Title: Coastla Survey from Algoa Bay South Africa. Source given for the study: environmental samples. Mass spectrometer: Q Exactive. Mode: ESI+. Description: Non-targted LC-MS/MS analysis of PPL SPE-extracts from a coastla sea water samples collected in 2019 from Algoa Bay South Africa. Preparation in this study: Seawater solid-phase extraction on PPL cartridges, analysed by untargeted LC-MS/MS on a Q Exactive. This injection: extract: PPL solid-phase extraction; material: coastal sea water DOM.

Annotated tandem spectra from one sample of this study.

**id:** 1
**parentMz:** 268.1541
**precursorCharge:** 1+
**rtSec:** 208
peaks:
268.154	999 = C14H22NO4+ (precursor)
168.102	369 = C9H14NO2+ (loss of C5H8O2)
83.050	235 = C5H7O+ (loss of C9H15NO3)
89.060	44
87.045	38 = C4H7O2+ (loss of C10H15NO2)
125.060	37 = C7H9O2+ (loss of C7H13NO2)
150.091	32 = C9H12NO+ (loss of C5H10O3)
186.112	32
133.086	17
131.070	15 = C6H11O3+ (loss of C8H11NO)
Interpretation: Ion formula C14H22NO4+; adduct and structure open.

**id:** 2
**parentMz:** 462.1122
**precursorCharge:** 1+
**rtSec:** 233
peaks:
462.112	999 = C19H29BrNO7+ (precursor)
168.102	162 = C9H14NO2+
150.091	139 = C9H12NO+
122.060	82 = C7H8NO+
382.186	46 = C19H28NO7+ (loss of HBr)
107.050	28 = C7H7O+
444.100	24
221.017	23 = C8H14BrO2+
122.097	21 = C8H12N+
94.066	18 = C6H8N+
364.175	11
186.113	10 = C9H16NO3+
125.060	10 = C7H9O2+
230.018	9 = C9H13BrNO+
203.007	8
124.076	8 = C7H10NO+
96.081	8 = C6H10N+
79.055	7 = C6H7+
416.109	7 = C18H27BrNO5+ (loss of CH2O2)
140.071	7 = C7H10NO2+
Interpretation: C19H29BrNO7+; most likely C19H28BrNO7 as [M+H]+. No structure assigned.
Possible structures for C19H28BrNO7 [M+H]+ (probability): CC1CC(O)(C(C)Br)C(=O)OC2CCN(C)CC=C(COC(=O)C1(C)O)C2=O (in silico) 0.13; CC1CC(O)(C(C)O)C(=O)OC2CCN(C)CC=C(COC(=O)C1(C)Br)C2=O (in silico) 0.04; other 0.83

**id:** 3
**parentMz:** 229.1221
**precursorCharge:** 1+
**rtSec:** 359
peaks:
229.121	999 = C15H17O2+ (precursor)
201.127	223 = C14H17O+ (loss of CO)
183.117	219 = C14H15+ (loss of CH2O2)
211.112	149 = C15H15O+ (loss of H2O)
123.044	110 = C7H7O2+ (loss of C8H10)
155.086	103 = C12H11+ (loss of C3H6O2)
109.065	94 = C7H9O+ (loss of C8H8O)
145.101	92 = C11H13+ (loss of C4H4O2)
187.111	83 = C13H15O+ (loss of C2H2O)
187.076	78 = C12H11O2+ (loss of C3H6)
105.070	78 = C8H9+ (loss of C7H8O2)
173.097	71 = C12H13O+ (loss of C3H4O)
133.101	70 = C10H13+ (loss of C5H4O2)
159.080	68 = C11H11O+ (loss of C4H6O)
173.132	63 = C13H17+ (loss of C2O2)
169.086	52
81.070	49 = C6H9+ (loss of C9H8O2)
201.090	48
Interpretation: Ion formula C15H17O2+; adduct and structure open.

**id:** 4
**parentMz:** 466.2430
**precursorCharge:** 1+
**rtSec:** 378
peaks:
466.244	999 = C24H36NO8+ (precursor)
122.060	293 = C7H8NO+
83.050	291 = C5H7O+
150.091	97 = C9H12NO+
250.144	77 = C14H20NO3+
366.191	73 = C19H28NO6+ (loss of C5H8O2)
168.102	53 = C9H14NO2+
384.202	51 = C19H30NO7+ (loss of C5H6O)
94.066	24 = C6H8N+
268.154	17 = C14H22NO4+ (loss of C10H14O4)
122.097	16 = C8H12N+
338.160	15 = C17H24NO6+ (loss of C7H12O2)
137.060	14 = C8H9O2+
431.167	13
403.173	13
385.164	13 = C22H25O6+ (loss of C2H11NO2)
Interpretation: Ion formula C24H36NO8+; adduct and structure open.

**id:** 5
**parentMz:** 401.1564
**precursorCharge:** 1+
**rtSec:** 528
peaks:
401.157	999 = C20H26NaO7+ (precursor)
301.104	196 = C15H18NaO5+ (loss of C5H8O2)
165.016	126 = C6H6NaO4+
233.042	43
319.115	33
80.948	32
257.116	26 = C14H18NaO3+ (loss of C6H8O4)
216.923	17
148.001	15
359.185	14
249.072	14
357.914	13
294.288	12
124.062	11
266.018	11
75.974	10
Interpretation: C20H26NaO7+; most likely C20H26O7 as [M+Na]+. No structure assigned.
Possible structures for C20H26O7 [M+Na]+ (probability): CC=C(C)C(=O)OC(C1=C(C)C(=O)OC1O)C1(C)C(C)CCC2OC21C=O 0.20; CC(C)=CC(=O)OC(C1=C(C)C(=O)OC1O)C1(C)C(C)CCC2OC21C=O 0.16; CC(C)=CC(=O)OC(C1=C(C)C(=O)OC1O)C1(C)C(C(=O)O)=CCCC1C 0.08; CC=C(C)C(=O)OC(C1=C(C)C(=O)OC1O)C1(C)C(=CO)C(=O)CCC1C 0.07; CC(C)=CC(=O)OC(C1=C(C)C(=O)OC1O)C1(C)C(=CO)C(=O)CCC1C 0.06; other 0.43

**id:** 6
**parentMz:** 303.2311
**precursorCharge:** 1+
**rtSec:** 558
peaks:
303.232	999 = C20H31O2+ (precursor)
133.101	821 = C10H13+ (loss of C10H18O2)
111.081	697 = C7H11O+ (loss of C13H20O)
285.221	645
147.117	410 = C11H15+ (loss of C9H16O2)
109.102	283 = C8H13+ (loss of C12H18O2)
267.211	274 = C20H27+ (loss of 2 H2O)
159.117	259 = C12H15+ (loss of C8H16O2)
95.086	250 = C7H11+
173.133	245 = C13H17+ (loss of C7H14O2)
121.101	237 = C9H13+ (loss of C11H18O2)
107.086	226 = C8H11+ (loss of C12H20O2)
135.117	210 = C10H15+ (loss of C10H16O2)
119.086	202 = C9H11+ (loss of C11H20O2)
183.138	191 = C11H19O2+ (loss of C9H12)
105.070	167 = C8H9+ (loss of C12H22O2)
93.070	156 = C7H9+
81.070	156 = C6H9+
213.164	152 = C16H21+ (loss of C4H10O2)
161.133	147 = C12H17+ (loss of C8H14O2)
145.101	146 = C11H13+ (loss of C9H18O2)
211.148	134
Interpretation: Ion formula C20H31O2+; adduct and structure open.

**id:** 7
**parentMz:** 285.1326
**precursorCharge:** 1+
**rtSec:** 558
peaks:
107.049	999 = C7H7O+ (loss of C7H14O5)
267.122	659
133.101	407 = C10H13+ (loss of C4H8O6)
267.211	273
173.132	177 = C13H17+ (loss of CH4O6)
159.117	156 = C12H15+ (loss of C2H6O6)
83.050	153 = C5H7O+
147.117	148 = C11H15+ (loss of C3H6O6)
101.060	140 = C5H9O2+ (loss of C9H12O4)
211.148	134
95.086	112 = C7H11+ (loss of C7H10O6)
145.101	108 = C11H13+ (loss of C3H8O6)
80.949	97
107.086	84 = C8H11+ (loss of C6H10O6)
119.071	80 = C5H11O3+ (loss of C9H10O3)
197.132	79
109.101	75 = C8H13+ (loss of C6H8O6)
121.101	72 = C9H13+ (loss of C5H8O6)
183.116	70
119.086	70 = C9H11+ (loss of C5H10O6)
185.132	63
187.147	63
Interpretation: C14H21O6+; most likely C14H20O6 as [M+H]+. No structure assigned.

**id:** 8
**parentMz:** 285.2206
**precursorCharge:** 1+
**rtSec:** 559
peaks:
107.049	999 = C7H7O+ (loss of C13H22)
285.221	961 = C20H29O+ (precursor)
267.122	605
133.101	501 = C10H13+ (loss of C10H16O)
267.211	346 = C20H27+ (loss of H2O)
159.117	195 = C12H15+ (loss of C8H14O)
173.133	185 = C13H17+ (loss of C7H12O)
147.117	149 = C11H15+ (loss of C9H14O)
83.050	144 = C5H7O+
80.948	140
211.148	124 = C16H19+ (loss of C4H10O)
145.101	121 = C11H13+ (loss of C9H16O)
197.132	108
213.165	103 = C16H21+ (loss of C4H8O)
121.101	101 = C9H13+ (loss of C11H16O)
81.070	101 = C6H9+
101.060	99
109.102	95 = C8H13+ (loss of C12H16O)
107.086	90 = C8H11+ (loss of C12H18O)
95.086	89 = C7H11+ (loss of C13H18O)
119.086	88 = C9H11+ (loss of C11H18O)
183.117	82 = C14H15+ (loss of C6H14O)
Interpretation: Ion formula C20H29O+; adduct and structure open.

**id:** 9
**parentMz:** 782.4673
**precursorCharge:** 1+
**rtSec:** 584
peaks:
439.357	999 = C30H47O2+
191.179	674 = C14H23+
205.195	493 = C15H25+
203.179	467 = C15H23+
201.164	387 = C15H21+
95.086	296 = C7H11+
247.168	255
149.133	243 = C11H17+
109.101	240 = C8H13+
189.164	236 = C14H21+
393.351	185
217.196	172 = C16H25+
121.101	156 = C9H13+
135.117	154 = C10H15+
123.117	138 = C9H15+
81.071	135 = C6H9+
107.086	120 = C8H11+
133.101	110 = C10H13+
215.179	106
261.186	102 = C17H25O2+
115.039	98 = C5H7O3+
245.226	97 = C18H29+
Interpretation: C41H68NO13+; most likely C41H64O13 as [M+NH4]+. No structure assigned.
Possible structures for C41H64O13 [M+NH4]+ (probability): Narcissiflorine, CC1(C)CCC2(C(=O)O)CCC3(C)C(=CCC4C5(C)CCC(OC6OC(C(=O)O)C(OC7OC(CO)C(O)C7O)C(O)C6O)C(C)(C)C5CCC43C)C2C1 0.16; Momordin Ic, CC1(C)CCC2(C(=O)O)CCC3(C)C(=CCC4C5(C)CCC(OC6OC(C(=O)O)C(O)C(OC7OCC(O)C(O)C7O)C6O)C(C)(C)C5CCC43C)C2C1 0.11; other 0.73

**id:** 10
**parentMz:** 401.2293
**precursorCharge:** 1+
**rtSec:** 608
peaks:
401.230	999 = C22H34NaO5+ (precursor)
341.208	454 = C20H30NaO3+ (loss of C2H4O2)
111.117	288 = C8H15+
80.949	68
383.218	64
216.923	20
313.214	18 = C19H30NaO2+ (loss of C3H4O3)
Interpretation: C22H34NaO5+; most likely C22H34O5 as [M+Na]+. No structure assigned. Likely class: Prenol lipids.

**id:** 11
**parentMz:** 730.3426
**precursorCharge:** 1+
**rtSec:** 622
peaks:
83.050	999 = C5H7O+
279.123	721 = C15H19O5+
135.080	476 = C9H11O+
261.112	242 = C15H17O4+
127.039	142 = C6H7O3+
215.107	137 = C14H15O2+
189.128	128 = C13H17O+
413.195	81
233.117	69 = C14H17O3+
243.102	65 = C15H15O3+
395.187	52 = C24H27O5+
107.086	51 = C8H11+
216.923	49
314.347	44
Interpretation: C38H52NO13+; most likely C38H48O13 as [M+NH4]+. No structure assigned.

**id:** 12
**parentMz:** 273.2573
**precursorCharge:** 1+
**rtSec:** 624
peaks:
273.257	999 = C20H33+ (precursor)
163.148	836 = C12H19+ (loss of C8H14)
149.132	646 = C11H17+ (loss of C9H16)
95.086	576 = C7H11+ (loss of C13H22)
109.102	417 = C8H13+ (loss of C12H20)
121.101	320 = C9H13+ (loss of C11H20)
107.086	314 = C8H11+ (loss of C12H22)
81.070	313 = C6H9+ (loss of C14H24)
177.163	302 = C13H21+ (loss of C7H12)
123.117	298 = C9H15+ (loss of C11H18)
135.117	253 = C10H15+ (loss of C10H18)
203.179	190
217.195	178 = C16H25+ (loss of C4H8)
93.070	161 = C7H9+ (loss of C13H24)
189.164	154 = C14H21+ (loss of C6H12)
191.179	150 = C14H23+ (loss of C6H10)
175.148	136 = C13H19+ (loss of C7H14)
137.132	130 = C10H17+ (loss of C10H16)
133.101	124 = C10H13+ (loss of C10H20)
255.174	100
161.132	94
83.086	88 = C6H11+ (loss of C14H22)
Interpretation: Ion formula C20H33+; adduct and structure open.
